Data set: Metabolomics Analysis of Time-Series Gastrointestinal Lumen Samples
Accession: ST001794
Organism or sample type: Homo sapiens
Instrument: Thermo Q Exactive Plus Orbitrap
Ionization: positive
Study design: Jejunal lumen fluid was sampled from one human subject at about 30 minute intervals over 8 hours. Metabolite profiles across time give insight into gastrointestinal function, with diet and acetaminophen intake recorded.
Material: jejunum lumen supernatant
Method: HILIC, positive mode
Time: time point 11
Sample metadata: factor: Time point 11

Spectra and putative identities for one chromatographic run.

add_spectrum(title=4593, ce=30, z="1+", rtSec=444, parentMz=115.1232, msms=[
    (72.0810, 1.00, "C4H10N+ (C2H5N lost)"),
    (55.0547, 0.18, "C4H7+ (C2H8N2 lost)"),
    (98.0966, 0.10, "C6H12N+ (NH3 lost)"),
    (70.0652, 0.08, "C4H8N+ (C2H7N lost)"),
    (115.1231, 0.05, "C6H15N2+ (precursor)")
])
C6H15N2+; most likely C6H14N2 as [M+H]+. No structure assigned. Estimated probability 0.74.
Chance of each structure for C6H14N2 [M+H]+: 0.04 2,4,5-trimethylimidazolidine, CC1NC(C)C(C)N1; 0.04 2-methyl-1,3-diazepane, CC1NCCCCN1; 0.04 N'-ethenylbutane-1,4-diamine, C=CNCCCCN; 0.03 2-(aziridin-1-yl)-2-methylpropan-1-amine, CC(C)(CN)N1CC1; 0.85 not listed

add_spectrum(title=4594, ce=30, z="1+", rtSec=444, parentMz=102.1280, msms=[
    (102.1280, 1.00, "C6H16N+ (precursor)"),
    (74.0965, 0.14, "C4H12N+ (C2H4 lost)"),
    (60.0811, 0.11, "C3H10N+ (C3H6 lost)"),
    (58.0655, 0.06, "C3H8N+ (C3H8 lost)"),
    (72.0810, 0.03, "C4H10N+ (C2H6 lost)"),
    (57.0703, 0.01, "C4H9+ (C2H7N lost)"),
    (74.0602, 0.01)
])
Ion formula C6H16N+; adduct and structure open. Likely class: Organonitrogen compounds. Estimated probability 1.00.

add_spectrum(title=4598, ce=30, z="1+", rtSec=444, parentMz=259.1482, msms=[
    (144.0812, 1.00, "C10H10N+ (C2H13NO2S lost)"),
    (130.0653, 0.14, "C9H8N+ (C3H15NO2S lost)"),
    (88.0394, 0.14, "C3H6NO2+ (C9H17NS lost)"),
    (170.0604, 0.13),
    (72.0811, 0.11, "C4H10N+ (C8H13NO2S lost)"),
    (217.0965, 0.06),
    (51.0222, 0.05, "C4H3+")
])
Formula only (level 4): ion C12H23N2O2S+; adduct uncertain.

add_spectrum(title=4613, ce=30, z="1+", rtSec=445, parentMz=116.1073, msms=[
    (72.0810, 1.00, "C4H10N+ (C2H4O lost)"),
    (70.0654, 0.49, "C4H8N+ (C2H6O lost)"),
    (74.0966, 0.07, "C4H12N+ (C2H2O lost)")
])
Ion formula C6H14NO+; adduct and structure open. Estimated probability 1.00.

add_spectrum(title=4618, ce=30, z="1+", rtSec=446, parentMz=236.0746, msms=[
    (219.0477, 1.00, "C12H11O2S+ (NH3 lost)"),
    (141.0020, 0.18),
    (90.0916, 0.13),
    (195.9151, 0.08),
    (95.0498, 0.07, "C6H7O+ (C6H7NOS lost)"),
    (207.2368, 0.07),
    (143.0696, 0.07)
])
Best structure, with high confidence: Diphenylsulfone, O=S(=O)(c1ccccc1)c1ccccc1 (C12H10O2S, [M+NH4]+). Likely class: Benzene and substituted derivatives. Estimated probability 0.93.
Chance of each structure for C12H10O2S [M+NH4]+: 0.93 Diphenylsulfone, O=S(=O)(c1ccccc1)c1ccccc1; 0.07 not listed

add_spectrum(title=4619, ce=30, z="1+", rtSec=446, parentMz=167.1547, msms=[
    (167.1547, 1.00, "C10H19N2+ (precursor)"),
    (125.1076, 0.14, "C7H13N2+ (C3H6 lost)"),
    (124.1124, 0.04, "C8H14N+ (C2H5N lost)"),
    (139.1232, 0.03, "C8H15N2+ (C2H4 lost)"),
    (121.0847, 0.02),
    (122.0967, 0.02, "C8H12N+ (C2H7N lost)"),
    (152.1312, 0.01),
    (121.0759, 0.01),
    (138.1156, 0.01),
    (126.1290, 0.01, "C8H16N+ (C2H3N lost)")
])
Ion formula C10H19N2+; adduct and structure open. Estimated probability 1.00.

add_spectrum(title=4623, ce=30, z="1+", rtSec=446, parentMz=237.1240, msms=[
    (120.0811, 1.00, "C8H10N+ (C4H7NO3 lost)"),
    (175.1235, 0.62, "C11H15N2+ (CH2O3 lost)"),
    (148.1125, 0.51, "C10H14N+ (C2H3NO3 lost)"),
    (237.1242, 0.23, "C12H17N2O3+ (precursor)"),
    (158.0965, 0.10, "C11H12N+ (CH5NO3 lost)"),
    (213.9232, 0.06),
    (84.0811, 0.06, "C5H10N+ (C7H7NO3 lost)"),
    (176.1077, 0.05, "C11H14NO+ (CH3NO2 lost)"),
    (94.0654, 0.04, "C6H8N+ (C6H9NO3 lost)"),
    (80.0496, 0.04, "C5H6N+ (C7H11NO3 lost)"),
    (219.1135, 0.04, "C12H15N2O2+ (H2O lost)")
])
C12H17N2O3+; most likely C12H16N2O3 as [M+H]+. No structure assigned. Estimated probability 0.83.
Chance of each structure for C12H16N2O3 [M+H]+: 0.17 Ala-phe, CC(N)C(=O)NC(Cc1ccccc1)C(=O)O; 0.83 not listed

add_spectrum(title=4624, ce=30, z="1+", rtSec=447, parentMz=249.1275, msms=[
    (72.0810, 1.00, "C4H10N+ valine immonium"),
    (150.0587, 0.26, "C5H12NO2S+ (piece *NC(CCSC)C(=O)O)"),
    (249.1276, 0.20, "C10H21N2O3S+ (precursor)"),
    (104.0529, 0.06, "C4H10NS+ (C6H11NO3 lost)"),
    (55.0545, 0.04, "C4H7+ (C6H14N2O3S lost)")
])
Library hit: CSCCC(NC(=O)C(N)C(C)C)C(=O)O; C10H20N2O3S; [M+H]+. Belongs to Organic acids and derivatives > Carboxylic acids and derivatives.

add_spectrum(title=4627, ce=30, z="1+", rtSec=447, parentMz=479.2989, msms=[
    (223.1560, 1.00, "C11H19N4O+"),
    (251.1513, 0.83, "C12H19N4O2+"),
    (346.2249, 0.76, "C18H28N5O2+ (C5H11NO3 lost)"),
    (110.0716, 0.63, "C5H8N3+"),
    (364.2354, 0.48, "C18H30N5O3+ (C5H9NO2 lost)"),
    (479.3010, 0.34, "C23H39N6O5+ (precursor)"),
    (178.1344, 0.20, "C10H16N3+"),
    (86.0966, 0.12, "C5H12N+"),
    (138.0667, 0.11, "C6H8N3O+"),
    (180.1019, 0.10, "C10H14NO2+"),
    (116.0709, 0.10, "C5H10NO2+"),
    (229.1547, 0.07, "C11H21N2O3+")
])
C23H39N6O5+; most likely C23H38N6O5 as [M+H]+. No structure assigned. Likely class: Polypeptides. Estimated probability 1.00.
Chance of each structure for C23H38N6O5 [M+H]+: 0.08 CC(C)CC(NC(=O)C(N)Cc1cnc[nH]1)C(=O)NC(CC(C)C)C(=O)N1CCCC1C(=O)O (in silico); 0.05 CC(C)CC(N)C(=O)NC(Cc1cnc[nH]1)C(=O)NC(CC(C)C)C(=O)N1CCCC1C(=O)O (in silico); 0.87 not listed

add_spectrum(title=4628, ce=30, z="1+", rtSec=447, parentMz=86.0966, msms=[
    (86.0966, 1.00, "C5H12N+ (precursor)"),
    (69.0701, 0.62, "C5H9+ (NH3 lost)"),
    (58.0655, 0.09, "C3H8N+ (C2H4 lost)"),
    (57.0578, 0.08),
    (53.0025, 0.07),
    (52.9327, 0.04),
    (56.0498, 0.04, "C3H6N+ (C2H6 lost)")
])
Ion formula C5H12N+; adduct and structure open. Estimated probability 1.00.

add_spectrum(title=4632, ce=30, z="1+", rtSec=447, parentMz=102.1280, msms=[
    (102.1280, 1.00, "C6H16N+ (precursor)"),
    (74.0966, 0.17, "C4H12N+ (C2H4 lost)"),
    (60.0811, 0.10, "C3H10N+ (C3H6 lost)"),
    (58.0655, 0.06, "C3H8N+ (C3H8 lost)"),
    (72.0809, 0.03, "C4H10N+ (C2H6 lost)"),
    (57.0701, 0.02, "C4H9+ (C2H7N lost)"),
    (74.0602, 0.01)
])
Ion formula C6H16N+; adduct and structure open. Likely class: Organonitrogen compounds. Estimated probability 1.00.

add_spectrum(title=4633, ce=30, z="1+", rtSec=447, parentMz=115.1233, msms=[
    (72.0809, 1.00, "C4H10N+ (C2H5N lost)"),
    (55.0547, 0.13, "C4H7+ (C2H8N2 lost)"),
    (98.0969, 0.08, "C6H12N+ (NH3 lost)"),
    (115.1231, 0.05, "C6H15N2+ (precursor)")
])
C6H15N2+; most likely C6H14N2 as [M+H]+. No structure assigned. Estimated probability 0.74.
Chance of each structure for C6H14N2 [M+H]+: 0.04 2,4,5-trimethylimidazolidine, CC1NC(C)C(C)N1; 0.04 2-methyl-1,3-diazepane, CC1NCCCCN1; 0.04 N'-ethenylbutane-1,4-diamine, C=CNCCCCN; 0.03 2-(aziridin-1-yl)-2-methylpropan-1-amine, CC(C)(CN)N1CC1; 0.85 not listed

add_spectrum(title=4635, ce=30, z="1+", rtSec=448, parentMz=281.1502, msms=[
    (136.0761, 1.00, "C8H10NO+ tyrosine immonium"),
    (281.1508, 0.17, "C14H21N2O4+ (precursor)")
])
Putatively Tyrosyl-Valine (C14H20N2O4, [M+H]+): CC(C)C(NC(=O)C(N)Cc1ccc(O)cc1)C(=O)O. Class: Organic acids and derivatives / Carboxylic acids and derivatives.

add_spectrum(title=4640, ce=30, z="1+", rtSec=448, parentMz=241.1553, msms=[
    (241.1547, 1.00, "C12H21N2O3+ (precursor)"),
    (196.0964, 0.01, "C10H14NO3+ (C2H7N lost)"),
    (128.1071, 0.01, "C7H14NO+ (C5H7NO2 lost)"),
    (196.1692, 0.01),
    (58.0655, 0.01, "C3H8N+ (C9H13NO3 lost)")
])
Ion formula C12H21N2O3+; adduct and structure open. Estimated probability 0.94.

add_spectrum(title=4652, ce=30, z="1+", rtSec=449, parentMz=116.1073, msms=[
    (72.0810, 1.00, "C4H10N+ (C2H4O lost)"),
    (70.0653, 0.24, "C4H8N+ (C2H6O lost)"),
    (74.0965, 0.07, "C4H12N+ (C2H2O lost)")
])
Ion formula C6H14NO+; adduct and structure open. Estimated probability 1.00.

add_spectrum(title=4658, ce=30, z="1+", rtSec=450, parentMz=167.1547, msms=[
    (167.1547, 1.00, "C10H19N2+ (precursor)"),
    (125.1077, 0.15, "C7H13N2+ (C3H6 lost)"),
    (139.1232, 0.03, "C8H15N2+ (C2H4 lost)"),
    (124.1123, 0.02, "C8H14N+ (C2H5N lost)"),
    (122.0971, 0.02, "C8H12N+ (C2H7N lost)"),
    (152.1310, 0.01),
    (121.0848, 0.01),
    (138.1152, 0.01)
])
Ion formula C10H19N2+; adduct and structure open. Estimated probability 1.00.

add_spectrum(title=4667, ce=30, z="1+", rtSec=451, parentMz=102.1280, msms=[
    (102.1280, 1.00, "C6H16N+ (precursor)"),
    (74.0966, 0.16, "C4H12N+ (C2H4 lost)"),
    (60.0811, 0.10, "C3H10N+ (C3H6 lost)"),
    (58.0656, 0.07, "C3H8N+ (C3H8 lost)"),
    (72.0809, 0.03, "C4H10N+ (C2H6 lost)"),
    (57.0703, 0.01, "C4H9+ (C2H7N lost)"),
    (74.0601, 0.01),
    (56.0499, 0.01)
])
Ion formula C6H16N+; adduct and structure open. Likely class: Organonitrogen compounds. Estimated probability 1.00.

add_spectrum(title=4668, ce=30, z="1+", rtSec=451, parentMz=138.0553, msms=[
    (138.0552, 1.00, "C7H8NO2+ (precursor)"),
    (94.0654, 0.05, "C6H8N+ (CO2 lost)"),
    (110.0603, 0.04, "C6H8NO+ (CO lost)"),
    (92.0495, 0.01, "C6H6N+ (CH2O2 lost)")
])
Ion formula C7H8NO2+; adduct and structure open. Likely class: Pyridines and derivatives. Estimated probability 1.00.

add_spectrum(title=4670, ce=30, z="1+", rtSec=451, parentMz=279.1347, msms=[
    (116.0709, 1.00, "C5H10NO2+ (piece *N1CCCC1C(=O)O)"),
    (136.0761, 0.91, "C8H10NO+ tyrosine immonium"),
    (279.1346, 0.36, "C14H19N2O4+ (precursor)"),
    (70.0653, 0.11, "C4H8N+ pyrrolinium (proline/pyrrolidine immonium)"),
    (262.1086, 0.04, "C14H16NO4+ (NH3 lost)")
])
C14H18N2O4, seen as [M+H]+. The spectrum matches tyrosyl-proline, NC(Cc1ccc(O)cc1)C(=O)N1CCCC1C(=O)O (MSI level 2). Belongs to Organic acids and derivatives / Carboxylic acids and derivatives.

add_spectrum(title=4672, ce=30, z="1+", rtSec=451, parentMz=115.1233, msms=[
    (72.0810, 1.00, "C4H10N+ (C2H5N lost)"),
    (55.0547, 0.16, "C4H7+ (C2H8N2 lost)"),
    (98.0969, 0.12, "C6H12N+ (NH3 lost)"),
    (115.1233, 0.05, "C6H15N2+ (precursor)")
])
C6H15N2+; most likely C6H14N2 as [M+H]+. No structure assigned. Estimated probability 0.74.
Chance of each structure for C6H14N2 [M+H]+: 0.04 2,4,5-trimethylimidazolidine, CC1NC(C)C(C)N1; 0.04 2-methyl-1,3-diazepane, CC1NCCCCN1; 0.04 N'-ethenylbutane-1,4-diamine, C=CNCCCCN; 0.03 2-(aziridin-1-yl)-2-methylpropan-1-amine, CC(C)(CN)N1CC1; 0.85 not listed

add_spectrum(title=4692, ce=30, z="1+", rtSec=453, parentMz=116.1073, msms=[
    (72.0810, 1.00, "C4H10N+ (C2H4O lost)"),
    (70.0653, 0.22, "C4H8N+ (C2H6O lost)"),
    (74.0965, 0.07, "C4H12N+ (C2H2O lost)")
])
Ion formula C6H14NO+; adduct and structure open. Estimated probability 1.00.

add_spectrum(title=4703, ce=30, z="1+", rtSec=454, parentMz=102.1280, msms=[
    (102.1280, 1.00, "C6H16N+ (precursor)"),
    (74.0966, 0.14, "C4H12N+ (C2H4 lost)"),
    (60.0811, 0.10, "C3H10N+ (C3H6 lost)"),
    (58.0655, 0.06, "C3H8N+ (C3H8 lost)"),
    (56.0498, 0.03),
    (72.0811, 0.02, "C4H10N+ (C2H6 lost)"),
    (57.0703, 0.01, "C4H9+ (C2H7N lost)"),
    (74.0236, 0.01),
    (74.0603, 0.01),
    (74.0057, 0.01),
    (65.0629, 0.01)
])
Ion formula C6H16N+; adduct and structure open. Likely class: Organonitrogen compounds. Estimated probability 1.00.
